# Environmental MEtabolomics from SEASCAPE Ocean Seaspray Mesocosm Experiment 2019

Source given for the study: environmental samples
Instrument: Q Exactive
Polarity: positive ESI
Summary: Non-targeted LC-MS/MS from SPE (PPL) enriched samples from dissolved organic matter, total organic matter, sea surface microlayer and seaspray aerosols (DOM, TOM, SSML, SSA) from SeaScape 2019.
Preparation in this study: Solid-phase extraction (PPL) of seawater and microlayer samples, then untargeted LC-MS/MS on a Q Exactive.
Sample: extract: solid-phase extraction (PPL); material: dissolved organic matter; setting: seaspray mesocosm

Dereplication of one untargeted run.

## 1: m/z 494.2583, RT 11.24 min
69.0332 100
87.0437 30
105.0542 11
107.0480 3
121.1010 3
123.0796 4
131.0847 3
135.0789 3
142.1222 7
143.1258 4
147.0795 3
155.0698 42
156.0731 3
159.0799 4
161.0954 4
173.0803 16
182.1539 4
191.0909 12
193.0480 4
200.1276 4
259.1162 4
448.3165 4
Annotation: Ion C22H40NO11+, likely [M+NH4]+ of C22H36O11; structure open.
Peak assignments: 259.1162 = C12H19O6+; 200.1276 = C10H18NO3+; 191.0909 = C8H15O5+; 173.0803 = C8H13O4+; 161.0954 = C11H13O+; 155.0698 = C8H11O3+; 123.0796 = C8H11O+; 105.0542 = C4H9O3+; 87.0437 = C4H7O2+; 69.0332 = C4H5O+
Structure candidates for C22H36O11 [M+NH4]+, most likely first: CCOC(=O)CC(C)OC(=O)CC(C)OC(=O)CC(C)OC(=O)CC(C)OC(=O)CC(C)O (in silico) 0.19; none of these 0.81

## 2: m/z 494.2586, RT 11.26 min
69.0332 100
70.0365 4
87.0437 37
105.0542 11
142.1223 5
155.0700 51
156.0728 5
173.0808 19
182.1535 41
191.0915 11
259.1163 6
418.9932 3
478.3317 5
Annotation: The ion is C22H40NO11+. Class: Carboxylic acids and derivatives.
Peak assignments: 259.1163 = C12H19O6+; 191.0915 = C8H15O5+; 182.1535 = C11H20NO+; 173.0808 = C8H13O4+; 155.0700 = C8H11O3+; 105.0542 = C4H9O3+; 87.0437 = C4H7O2+; 69.0332 = C4H5O+

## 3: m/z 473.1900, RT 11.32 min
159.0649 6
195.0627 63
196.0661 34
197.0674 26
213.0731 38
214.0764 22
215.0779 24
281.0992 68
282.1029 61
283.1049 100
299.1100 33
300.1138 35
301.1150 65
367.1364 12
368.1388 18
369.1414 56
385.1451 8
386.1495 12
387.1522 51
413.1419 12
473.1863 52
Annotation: Unassigned.

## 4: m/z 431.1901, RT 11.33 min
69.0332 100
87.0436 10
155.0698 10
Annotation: The ion is C20H31O10+. Class: Carboxylic acids and derivatives.
Peak assignments: 155.0698 = C8H11O3+; 87.0436 = C4H7O2+; 69.0332 = C4H5O+

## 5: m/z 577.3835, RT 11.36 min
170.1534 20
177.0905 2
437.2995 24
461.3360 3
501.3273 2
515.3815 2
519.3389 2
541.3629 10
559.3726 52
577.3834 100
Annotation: Tentative composition C32H53N2O7+.
Peak assignments: 577.3834 = precursor; 559.3726 = C32H51N2O6+ (loss of H2O); 541.3629 = C32H49N2O5+ (loss of 2 H2O); 461.3360 = C27H45N2O4+; 437.2995 = C24H41N2O5+; 170.1534 = C10H20NO+

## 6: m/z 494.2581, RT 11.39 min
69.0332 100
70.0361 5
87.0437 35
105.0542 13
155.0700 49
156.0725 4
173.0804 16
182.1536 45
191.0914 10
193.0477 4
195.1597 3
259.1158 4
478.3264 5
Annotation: The ion is C22H40NO11+. Class: Carboxylic acids and derivatives.
Peak assignments: 191.0914 = C8H15O5+; 182.1536 = C11H20NO+; 173.0804 = C8H13O4+; 155.0700 = C8H11O3+; 105.0542 = C4H9O3+; 87.0437 = C4H7O2+; 69.0332 = C4H5O+

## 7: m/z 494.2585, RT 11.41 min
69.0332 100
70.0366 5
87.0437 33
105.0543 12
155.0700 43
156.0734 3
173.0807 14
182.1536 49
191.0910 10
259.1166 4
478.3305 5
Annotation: The ion is C22H40NO11+. Class: Carboxylic acids and derivatives.
Peak assignments: 259.1166 = C12H19O6+; 191.0910 = C8H15O5+; 182.1536 = C11H20NO+; 173.0807 = C8H13O4+; 155.0700 = C8H11O3+; 105.0543 = C4H9O3+; 87.0437 = C4H7O2+; 69.0332 = C4H5O+

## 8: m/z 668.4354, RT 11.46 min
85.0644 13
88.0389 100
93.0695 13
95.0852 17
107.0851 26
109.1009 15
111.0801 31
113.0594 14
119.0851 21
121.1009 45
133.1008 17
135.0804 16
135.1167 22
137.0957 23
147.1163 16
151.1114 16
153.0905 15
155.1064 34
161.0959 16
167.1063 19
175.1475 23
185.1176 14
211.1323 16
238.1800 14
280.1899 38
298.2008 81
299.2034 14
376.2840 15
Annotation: Tentative composition C36H62NO10+.
Peak assignments: 376.2840 = C23H38NO3+; 298.2008 = C16H28NO4+; 280.1899 = C16H26NO3+; 238.1800 = C14H24NO2+; 211.1323 = C12H19O3+; 185.1176 = C10H17O3+; 175.1475 = C13H19+; 167.1063 = C10H15O2+; 161.0959 = C11H13O+; 155.1064 = C9H15O2+; 153.0905 = C9H13O2+; 151.1114 = C10H15O+; 147.1163 = C11H15+; 137.0957 = C9H13O+; 135.1167 = C10H15+; 135.0804 = C9H11O+; 133.1008 = C10H13+; 121.1009 = C9H13+; 119.0851 = C9H11+; 113.0594 = C6H9O2+; 111.0801 = C7H11O+; 109.1009 = C8H13+; 107.0851 = C8H11+; 95.0852 = C7H11+; 93.0695 = C7H9+; 88.0389 = C3H6NO2+; 85.0644 = C5H9O+

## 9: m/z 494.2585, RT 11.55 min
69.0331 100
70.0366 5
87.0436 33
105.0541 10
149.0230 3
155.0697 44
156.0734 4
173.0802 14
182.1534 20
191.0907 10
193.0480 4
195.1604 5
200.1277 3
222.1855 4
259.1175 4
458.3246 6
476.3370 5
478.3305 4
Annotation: The ion is C22H40NO11+. Class: Carboxylic acids and derivatives.
Peak assignments: 259.1175 = C12H19O6+; 191.0907 = C8H15O5+; 182.1534 = C11H20NO+; 173.0802 = C8H13O4+; 155.0697 = C8H11O3+; 105.0541 = C4H9O3+; 87.0436 = C4H7O2+; 69.0331 = C4H5O+

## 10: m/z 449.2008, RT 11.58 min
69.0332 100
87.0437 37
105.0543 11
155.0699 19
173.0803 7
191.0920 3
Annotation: The ion is C20H33O11+. Class: Carboxylic acids and derivatives.
Peak assignments: 173.0803 = C8H13O4+; 155.0699 = C8H11O3+; 105.0543 = C4H9O3+; 87.0437 = C4H7O2+; 69.0332 = C4H5O+

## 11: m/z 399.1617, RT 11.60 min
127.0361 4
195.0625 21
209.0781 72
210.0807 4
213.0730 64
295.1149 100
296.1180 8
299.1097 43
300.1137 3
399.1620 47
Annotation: Ion C17H28NaO9+, likely [M+Na]+ of C17H28O9; structure open. Class: Carboxylic acids and derivatives.
Peak assignments: 399.1620 = precursor; 299.1097 = C12H20NaO7+; 295.1149 = C13H20NaO6+; 213.0730 = C8H14NaO5+; 209.0781 = C9H14NaO4+; 195.0625 = C8H12NaO4+; 127.0361 = C4H8NaO3+
Structure candidates for C17H28O9 [M+Na]+, most likely first: COC(=O)CC(C)OC(=O)CC(C)OC(=O)CC(C)OC(=O)CC(C)O (in silico) 0.20; none of these 0.80

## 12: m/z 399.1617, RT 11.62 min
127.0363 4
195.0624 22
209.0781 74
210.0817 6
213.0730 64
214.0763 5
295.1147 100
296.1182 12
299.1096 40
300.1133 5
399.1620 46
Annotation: Ion C17H28NaO9+, likely [M+Na]+ of C17H28O9; structure open. Class: Carboxylic acids and derivatives.
Peak assignments: 399.1620 = precursor; 299.1096 = C12H20NaO7+; 295.1147 = C13H20NaO6+; 213.0730 = C8H14NaO5+; 209.0781 = C9H14NaO4+; 195.0624 = C8H12NaO4+; 127.0363 = C4H8NaO3+
Structure candidates for C17H28O9 [M+Na]+, most likely first: COC(=O)CC(C)OC(=O)CC(C)OC(=O)CC(C)OC(=O)CC(C)O (in silico) 0.20; none of these 0.80

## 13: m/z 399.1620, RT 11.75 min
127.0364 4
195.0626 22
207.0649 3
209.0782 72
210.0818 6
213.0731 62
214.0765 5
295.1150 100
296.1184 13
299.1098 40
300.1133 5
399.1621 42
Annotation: Ion C17H28NaO9+, likely [M+Na]+ of C17H28O9; structure open.
Peak assignments: 399.1621 = precursor; 299.1098 = C12H20NaO7+; 295.1150 = C13H20NaO6+; 213.0731 = C8H14NaO5+; 209.0782 = C9H14NaO4+; 195.0626 = C8H12NaO4+
Structure candidates for C17H28O9 [M+Na]+, most likely first: COC(=O)CC(C)OC(=O)CC(C)OC(=O)CC(C)OC(=O)CC(C)O (in silico) 0.20; none of these 0.80

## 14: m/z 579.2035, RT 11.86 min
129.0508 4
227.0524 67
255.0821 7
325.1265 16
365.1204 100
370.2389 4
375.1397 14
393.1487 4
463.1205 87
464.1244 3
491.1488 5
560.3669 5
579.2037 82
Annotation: Ion C26H36NaO13+, likely [M+Na]+ of C26H36O13; structure open.
Peak assignments: 579.2037 = precursor; 463.1205 = C20H24NaO11+; 375.1397 = C18H24NaO7+; 365.1204 = C16H22NaO8+; 325.1265 = C16H21O7+; 227.0524 = C8H12NaO6+

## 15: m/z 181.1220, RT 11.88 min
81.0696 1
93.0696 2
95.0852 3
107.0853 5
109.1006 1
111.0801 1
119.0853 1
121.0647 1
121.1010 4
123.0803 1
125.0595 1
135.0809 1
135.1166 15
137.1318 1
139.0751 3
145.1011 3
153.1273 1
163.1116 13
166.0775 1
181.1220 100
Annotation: Dihydroactinidiolide, C11H16O2, [M+H]+, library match (level 2). SMILES CC1(C)CCCC2(C)OC(=O)C=C12.
Peak assignments: 181.1220 = precursor; 163.1116 = C11H15O+ (loss of H2O); 153.1273 = C10H17O+ (loss of CO); 145.1011 = C11H13+ (loss of 2 H2O); 139.0751 = C8H11O2+ (loss of C3H6); 137.1318 = C10H17+ (loss of CO2); 135.1166 = C10H15+ (loss of CH2O2); 125.0595 = C7H9O2+ (loss of C4H8); 123.0803 = C8H11O+ (loss of C3H6O); 121.1010 = C9H13+ (loss of C2H4O2); 119.0853 = C9H11+ (loss of C2H6O2); 109.1006 = C8H13+ (loss of C3H4O2); 107.0853 = C8H11+ (loss of C3H6O2); 95.0852 = C7H11+ (loss of C4H6O2); 93.0696 = C7H9+ (loss of C4H8O2); 81.0696 = C6H9+

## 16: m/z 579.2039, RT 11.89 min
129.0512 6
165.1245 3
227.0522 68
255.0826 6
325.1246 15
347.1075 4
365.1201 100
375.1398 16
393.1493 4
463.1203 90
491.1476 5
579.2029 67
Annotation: Ion C26H36NaO13+, likely [M+Na]+ of C26H36O13; structure open.
Peak assignments: 579.2029 = precursor; 463.1203 = C20H24NaO11+; 375.1398 = C18H24NaO7+; 365.1201 = C16H22NaO8+; 325.1246 = C14H22NaO7+; 255.0826 = C10H16NaO6+; 227.0522 = C8H12NaO6+; 129.0512 = C4H10NaO3+

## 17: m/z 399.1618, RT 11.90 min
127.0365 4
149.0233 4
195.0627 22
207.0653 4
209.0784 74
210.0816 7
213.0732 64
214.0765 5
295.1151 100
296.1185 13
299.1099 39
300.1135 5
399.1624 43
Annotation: Ion C17H28NaO9+, likely [M+Na]+ of C17H28O9; structure open. Class: Carboxylic acids and derivatives.
Peak assignments: 399.1624 = precursor; 299.1099 = C12H20NaO7+; 295.1151 = C13H20NaO6+; 213.0732 = C8H14NaO5+; 209.0784 = C9H14NaO4+; 195.0627 = C8H12NaO4+; 127.0365 = C4H8NaO3+
Structure candidates for C17H28O9 [M+Na]+, most likely first: COC(=O)CC(C)OC(=O)CC(C)OC(=O)CC(C)OC(=O)CC(C)O (in silico) 0.20; none of these 0.80

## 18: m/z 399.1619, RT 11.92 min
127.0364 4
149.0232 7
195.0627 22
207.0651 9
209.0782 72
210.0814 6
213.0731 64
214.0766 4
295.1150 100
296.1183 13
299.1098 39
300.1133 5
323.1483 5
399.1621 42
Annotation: Ion C17H28NaO9+, likely [M+Na]+ of C17H28O9; structure open. Class: Carboxylic acids and derivatives.
Peak assignments: 399.1621 = precursor; 323.1483 = C17H23O6+ (loss of H5NaO3); 299.1098 = C12H20NaO7+; 295.1150 = C13H20NaO6+; 213.0731 = C8H14NaO5+; 209.0782 = C9H14NaO4+; 207.0651 = C11H11O4+; 195.0627 = C8H12NaO4+; 149.0232 = C8H5O3+
Structure candidates for C17H28O9 [M+Na]+, most likely first: COC(=O)CC(C)OC(=O)CC(C)OC(=O)CC(C)OC(=O)CC(C)O (in silico) 0.20; none of these 0.80

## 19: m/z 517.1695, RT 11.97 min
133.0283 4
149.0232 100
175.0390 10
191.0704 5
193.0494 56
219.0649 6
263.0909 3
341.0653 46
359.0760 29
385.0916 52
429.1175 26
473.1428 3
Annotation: The ion is C26H29O11+. Class: Carboxylic acids and derivatives.
Peak assignments: 429.1175 = C22H21O9+ (loss of C4H8O2); 385.0916 = C20H17O8+; 359.0760 = C18H15O8+; 341.0653 = C18H13O7+; 219.0649 = C12H11O4+; 193.0494 = C10H9O4+; 191.0704 = C11H11O3+; 175.0390 = C10H7O3+; 149.0232 = C8H5O3+; 133.0283 = C8H5O2+

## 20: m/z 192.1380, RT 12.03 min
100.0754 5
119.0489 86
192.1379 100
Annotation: The ion is C12H18NO+. Class: Benzene and substituted derivatives.
Peak assignments: 192.1379 = precursor; 119.0489 = C8H7O+ (loss of C4H11N); 100.0754 = C5H10NO+ (loss of C7H8)

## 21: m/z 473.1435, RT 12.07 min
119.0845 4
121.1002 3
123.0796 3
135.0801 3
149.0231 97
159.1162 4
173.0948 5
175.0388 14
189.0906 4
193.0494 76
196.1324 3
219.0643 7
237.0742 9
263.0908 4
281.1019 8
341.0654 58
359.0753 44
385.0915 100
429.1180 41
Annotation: The ion is C24H25O10+. Class: Carboxylic acids and derivatives.
Peak assignments: 429.1180 = C22H21O9+ (loss of C2H4O); 385.0915 = C20H17O8+ (loss of C4H8O2); 359.0753 = C18H15O8+; 341.0654 = C18H13O7+; 281.1019 = C14H17O6+; 263.0908 = C14H15O5+; 237.0742 = C12H13O5+; 219.0643 = C12H11O4+; 193.0494 = C10H9O4+; 175.0388 = C10H7O3+; 173.0948 = C12H13O+; 149.0231 = C8H5O3+

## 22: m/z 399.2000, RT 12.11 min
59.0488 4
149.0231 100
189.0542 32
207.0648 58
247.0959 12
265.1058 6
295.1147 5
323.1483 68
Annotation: Ion C20H31O8+, likely [M+H]+ of C20H30O8; structure open. Class: Benzene and substituted derivatives.
Peak assignments: 323.1483 = C17H23O6+ (loss of C3H8O2); 265.1058 = C14H17O5+; 207.0648 = C11H11O4+; 189.0542 = C11H9O3+; 149.0231 = C8H5O3+; 59.0488 = C3H7O+
Structure candidates for C20H30O8 [M+H]+, most likely first: bis[2-(2-hydroxypropoxy)propyl] benzene-1,4-dicarboxylate, CC(O)COC(C)COC(=O)c1ccc(C(=O)OCC(C)OCC(C)O)cc1 0.21; CC(O)COCC(C)OC(=O)c1ccc(C(=O)OC(C)COCC(C)O)cc1 0.08; bis[3-(3-hydroxypropoxy)propyl] benzene-1,4-dicarboxylate, O=C(OCCCOCCCO)c1ccc(C(=O)OCCCOCCCO)cc1 0.06; bis[3-(3-hydroxypropoxy)propyl] benzene-1,3-dicarboxylate, O=C(OCCCOCCCO)c1cccc(C(=O)OCCCOCCCO)c1 0.05; none of these 0.60
